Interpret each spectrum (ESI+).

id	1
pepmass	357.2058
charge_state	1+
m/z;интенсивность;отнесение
81.0705;19;C6H9+
93.0704;22;C7H9+
95.0860;24;C7H11+
107.0858;22;C8H11+
109.1016;20;C8H13+
119.0859;22;C9H11+
133.1012;24;
171.1165;19;C13H15+
283.1328;20;C18H19O3+ loss of C4H10O
297.1486;21;C19H21O3+ loss of C3H8O
297.1850;31;C20H25O2+ loss of C2H4O2
325.1796;27;C21H25O3+ loss of CH4O
339.1952;20;C22H27O3+ loss of H2O
357.2051;100;precursor
$$$$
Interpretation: Composition C22H29O4+; not identified further. tR 10.2 min.

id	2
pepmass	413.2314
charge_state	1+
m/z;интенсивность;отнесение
81.0704;34;C6H9+
93.0704;26;C7H9+
95.0860;43;C7H11+
105.0703;24;C8H9+
107.0859;31;C8H11+
109.1014;30;C8H13+
119.0857;42;C9H11+
121.1012;36;
133.1010;37;
145.1010;29;
149.0961;25;
157.1010;27;
159.1168;28;
413.2317;100;precursor
$$$$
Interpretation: Composition C25H33O5+; not identified further. tR 10.2 min.

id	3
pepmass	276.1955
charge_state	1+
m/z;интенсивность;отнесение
124.0394;31;C6H6NO2+
138.0549;14;C7H8NO2+
152.0706;4;C8H10NO2+
164.0703;2;C9H10NO2+
166.0861;8;C9H12NO2+
178.0861;1;
192.1018;6;C11H14NO2+ loss of C6H12
206.1174;2;C12H16NO2+ loss of C5H10
235.1693;2;C15H23O2+ loss of C2H3N
276.1956;100;precursor
$$$$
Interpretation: Composition C17H26NO2+; not identified further. tR 10.2 min.

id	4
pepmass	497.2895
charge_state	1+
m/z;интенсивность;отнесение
81.0704;35;C6H9+
95.0859;44;C7H11+
105.0702;48;C8H9+
107.0858;41;C8H11+
109.1016;42;C8H13+
119.0855;47;C9H11+
121.1013;47;
133.1013;41;
135.0805;38;
145.1010;40;
149.0959;41;
159.1165;36;
175.1113;35;C12H15O+
497.2880;100;precursor
$$$$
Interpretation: Composition C30H41O6+; not identified further. tR 10.2 min.

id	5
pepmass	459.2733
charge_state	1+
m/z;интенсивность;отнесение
81.0704;76;C6H9+
93.0703;64;C7H9+
95.0860;91;C7H11+
105.0703;58;C8H9+
107.0858;100;C8H11+
109.1014;90;C8H13+
119.0857;75;C9H11+
121.1013;99;
123.1169;63;
133.1012;86;
145.1012;73;
147.1168;64;C11H15+
149.0961;60;
159.1166;73;
$$$$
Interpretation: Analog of Gamabufotalin (CC12CCC(O)CC1CCC1C2C(O)CC2(C)C(c3ccc(=O)oc3)CCC12O); mass difference +56.0262, +C3H4O. So [M+H]+ of C27H38O6. The formula is firmer than the structure. tR 10.3 min.

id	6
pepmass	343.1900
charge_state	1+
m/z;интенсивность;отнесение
93.0703;19;C7H9+
95.0859;22;C7H11+
107.0858;22;C8H11+
119.0857;19;C9H11+
131.0856;29;C10H11+
133.1012;18;
139.0753;23;C8H11O2+
145.1010;30;
265.1590;17;C19H21O+ loss of C2H6O3
269.1537;18;C18H21O2+ loss of C3H6O2
283.1689;100;C19H23O2+ loss of C2H4O2
311.1642;33;C20H23O3+ loss of CH4O
325.2163;22;
343.1896;56;precursor
$$$$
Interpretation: Composition C21H27O4+; not identified further. tR 10.3 min.

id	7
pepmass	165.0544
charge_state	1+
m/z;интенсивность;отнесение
91.0547;5;C7H7+ loss of C2H2O3
95.0495;7;C6H7O+ loss of C3H2O2
95.0859;2;
105.0702;3;
107.0859;2;
109.0650;4;C7H9O+ loss of C2O2
109.1015;3;
119.0494;3;C8H7O+ loss of CH2O2
119.0857;3;
123.0442;20;C7H7O2+ loss of C2H2O
123.0803;3;
137.0596;6;C8H9O2+ loss of CO
147.0440;3;C9H7O2+ loss of H2O
165.0543;100;precursor
$$$$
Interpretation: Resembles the [M+H]+ spectrum of Hydroxyphenyllactic acid (O=C(O)C(O)Cc1ccc(O)cc1, m/z 183.0652); the precursor differs by -H2O. Ion formula C9H9O3+. Treat the relationship as a lead only. tR 10.3 min.

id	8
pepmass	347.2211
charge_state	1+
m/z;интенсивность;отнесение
95.0859;54;C7H11+
119.0857;61;C9H11+
121.1013;52;
133.1011;53;
145.1011;54;
159.1167;55;
199.1479;56;C15H19+
269.1903;89;C19H25O+ loss of C2H6O3
287.2009;64;C19H27O2+ loss of C2H4O2
297.1851;81;C20H25O2+ loss of CH6O2
301.2151;62;
315.1957;95;C20H27O3+ loss of CH4O
329.2112;61;C21H29O3+ loss of H2O
347.2222;100;precursor
$$$$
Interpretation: Composition C21H31O4+; not identified further. tR 10.4 min.

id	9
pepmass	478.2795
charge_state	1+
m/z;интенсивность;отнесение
95.0859;20;C7H11+
105.0703;14;C8H9+
114.0552;28;C5H8NO2+
119.0857;16;C9H11+
133.1012;25;
147.1168;14;C11H15+
171.1167;16;C13H15+
174.0760;16;C7H12NO4+
189.1637;50;C14H21+
192.0865;27;C7H14NO5+
227.1792;100;C17H23+
241.1949;26;C18H25+
269.1895;16;
287.2000;20;
$$$$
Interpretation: Composition C26H40NO7+; not identified further. tR 10.4 min.

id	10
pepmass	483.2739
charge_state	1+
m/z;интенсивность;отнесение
81.0706;74;C6H9+
93.0704;57;C7H9+
95.0860;70;C7H11+
105.0700;47;C8H9+
107.0859;82;C8H11+
109.1014;72;C8H13+
119.0857;100;C9H11+
121.1013;82;
133.1012;72;
145.1013;71;
147.1166;61;C11H15+
157.1010;61;
159.1167;54;
483.2671;99;
$$$$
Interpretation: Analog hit: 5-[5-(acetyloxymethyl)-1,2,4a-trimethyl-7-oxo-3,4,8,8a-tetrahydro-2H-naphthalen-1-yl]-3-methylpentanoic acid | CC(=O)OCC1=CC(=O)CC2C1(C)CCC(C)C2(C)CCC(C)CC(=O)O | [M+H]+ | delta +104.0262 | +C7H4O. Formula C29H38O6, [M+H]+. The link is tentative. tR 10.4 min.

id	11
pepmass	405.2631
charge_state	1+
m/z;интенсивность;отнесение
81.0705;86;C6H9+
93.0704;59;C7H9+
95.0860;81;C7H11+
107.0858;82;C8H11+
109.1014;83;C8H13+
119.0856;99;C9H11+
121.1014;100;
123.0805;56;
123.1171;60;C9H15+
133.1011;76;
145.1012;76;
147.1169;66;C11H15+
159.1168;64;
373.2379;66;
$$$$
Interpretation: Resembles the [M+H]+ spectrum of 5-[5-(acetyloxymethyl)-1,2,4a-trimethyl-7-oxo-3,4,8,8a-tetrahydro-2H-naphthalen-1-yl]-3-methylpentanoic acid (CC(=O)OCC1=CC(=O)CC2C1(C)CCC(C)C2(C)CCC(C)CC(=O)O, m/z 379.2479); the precursor differs by +C2H2. Ion C24H37O5+, neutral C24H36O5. Treat the relationship as a lead only. tR 10.4 min.

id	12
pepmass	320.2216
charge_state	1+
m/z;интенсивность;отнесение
99.0444;7;C5H7O2+
119.0857;8;C9H11+
159.1167;11;
161.1324;9;C12H17+
175.1480;25;C13H19+
201.1636;48;C15H21+
203.1429;47;C14H19O+
204.1507;17;C14H20O+•
239.1792;17;C18H23+ loss of CH7NO3
241.1949;6;C18H25+ loss of CH5NO3
257.1897;32;C18H25O+ loss of CH5NO2
259.2052;8;C18H27O+ loss of CH3NO2
285.1846;29;C19H25O2+ loss of H2O + NH3
303.1952;100;C19H27O3+ loss of NH3
$$$$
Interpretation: Composition C19H30NO3+; not identified further. tR 10.4 min.

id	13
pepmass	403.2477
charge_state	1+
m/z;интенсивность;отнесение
81.0705;75;C6H9+
93.0704;69;C7H9+
95.0860;96;C7H11+
107.0858;96;C8H11+
109.1015;77;C8H13+
119.0858;77;C9H11+
121.1013;87;
123.0806;59;
133.1013;89;
145.1011;67;
147.1169;64;C11H15+
159.1167;74;
371.2221;77;C23H31O4+ loss of CH4O
403.2525;100;precursor
$$$$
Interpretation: C24H35O5+ fits the precursor and fragments; [M+H]+ of C24H34O5. Structure not assigned. tR 10.4 min.

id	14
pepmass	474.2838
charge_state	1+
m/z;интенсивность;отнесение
81.0704;27;C6H9+
95.0859;37;C7H11+
107.0859;32;C8H11+
109.1015;33;C8H13+
119.0857;36;C9H11+
121.1013;40;
123.1170;71;C9H15+
133.1013;35;
147.1167;40;C11H15+
160.0604;30;C6H10NO4+
185.1324;31;C14H17+
189.1274;25;C13H17O+
236.1491;43;C10H22NO5+
255.2106;100;C19H27+
$$$$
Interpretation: Tentative composition C27H40NO6+. tR 10.5 min.

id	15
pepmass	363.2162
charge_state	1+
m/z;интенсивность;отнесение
81.0705;53;C6H9+
95.0859;20;C7H11+
107.0858;13;C8H11+
109.1015;12;C8H13+
119.0857;14;C9H11+
121.1013;13;
133.1011;15;
137.1324;20;C10H17+
159.1167;11;
167.0702;100;C9H11O3+
173.1322;11;C13H17+
195.0651;61;C10H11O4+
227.0911;57;C11H15O5+
285.1851;11;C19H25O2+ loss of C2H6O3
$$$$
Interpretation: Likely formula C21H30O5 ([M+H]+, ion C21H31O5+). tR 10.5 min.

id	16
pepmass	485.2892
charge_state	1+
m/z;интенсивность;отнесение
81.0704;70;C6H9+
93.0703;67;C7H9+
95.0859;98;C7H11+
107.0858;100;C8H11+
109.1016;84;C8H13+
119.0856;93;C9H11+
121.1013;96;
123.1170;75;C9H15+
133.1012;95;
135.1168;68;C10H15+
145.1012;83;
147.1170;68;C11H15+
159.1170;73;
485.2900;72;precursor
$$$$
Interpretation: Composition C29H41O6+; not identified further. tR 10.5 min.

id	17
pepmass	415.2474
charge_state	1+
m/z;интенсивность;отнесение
81.0703;48;C6H9+
95.0860;55;C7H11+
105.0702;41;C8H9+
107.0858;62;C8H11+
109.1015;41;C8H13+
119.0857;59;C9H11+
121.1014;54;
133.1012;67;
135.1169;40;C10H15+
145.1012;48;
147.1167;38;C11H15+
159.1167;42;
383.2218;49;C24H31O4+ loss of CH4O
415.2476;100;precursor
$$$$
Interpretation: Composition C25H35O5+; not identified further. tR 10.5 min.

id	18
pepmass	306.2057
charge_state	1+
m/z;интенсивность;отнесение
81.0707;2;C6H9+
89.0600;2;
95.0861;3;C7H11+
136.0393;3;C7H6NO2+
154.0499;37;C7H8NO3+
162.0548;3;C9H8NO2+
168.0655;15;C8H10NO3+
182.0803;5;
196.0967;9;C10H14NO3+
222.1126;6;C12H16NO3+ loss of C6H12
246.1936;3;
256.1784;3;
274.1883;9;
306.2068;100;precursor
$$$$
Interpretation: Composition C18H28NO3+; not identified further. tR 10.6 min.
Chance of each structure for C18H27NO3 [M+H]+: C=CC1(C)CC(C)CC(C)C1c1c(OC)ccn(OC)c1=O: 0.14; not listed: 0.86

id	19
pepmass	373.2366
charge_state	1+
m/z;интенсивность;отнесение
81.0705;36;C6H9+
93.0704;39;C7H9+
95.0860;50;C7H11+
107.0859;43;C8H11+
109.1015;38;C8H13+
119.0856;41;C9H11+
121.1013;51;
133.1012;41;
145.1010;35;
149.0961;30;
159.1167;41;
341.2112;51;C22H29O3+ loss of CH4O
355.2259;31;
373.2371;100;precursor
$$$$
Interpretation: Likely formula C23H32O4 ([M+H]+, ion C23H33O4+). tR 10.6 min.

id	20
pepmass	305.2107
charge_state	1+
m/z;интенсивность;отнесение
81.0704;56;C6H9+
91.0547;49;C7H7+
93.0703;39;C7H9+
97.1016;56;C7H13+
105.0702;41;C8H9+
107.0859;56;C8H11+
109.1015;37;C8H13+
119.0857;66;C9H11+
125.0962;70;C8H13O+
131.0856;51;C10H11+
145.1012;51;
147.0803;42;C10H11O+
273.1846;100;C18H25O2+ loss of CH4O
305.2113;48;precursor
$$$$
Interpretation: Composition C19H29O3+; not identified further. tR 10.6 min.

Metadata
Source given for the study: environmental samples
MS platform: Q Exactive
Preparation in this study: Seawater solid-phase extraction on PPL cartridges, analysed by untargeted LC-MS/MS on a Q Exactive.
Extract: PPL solid-phase extraction
Material: coastal sea water DOM
Data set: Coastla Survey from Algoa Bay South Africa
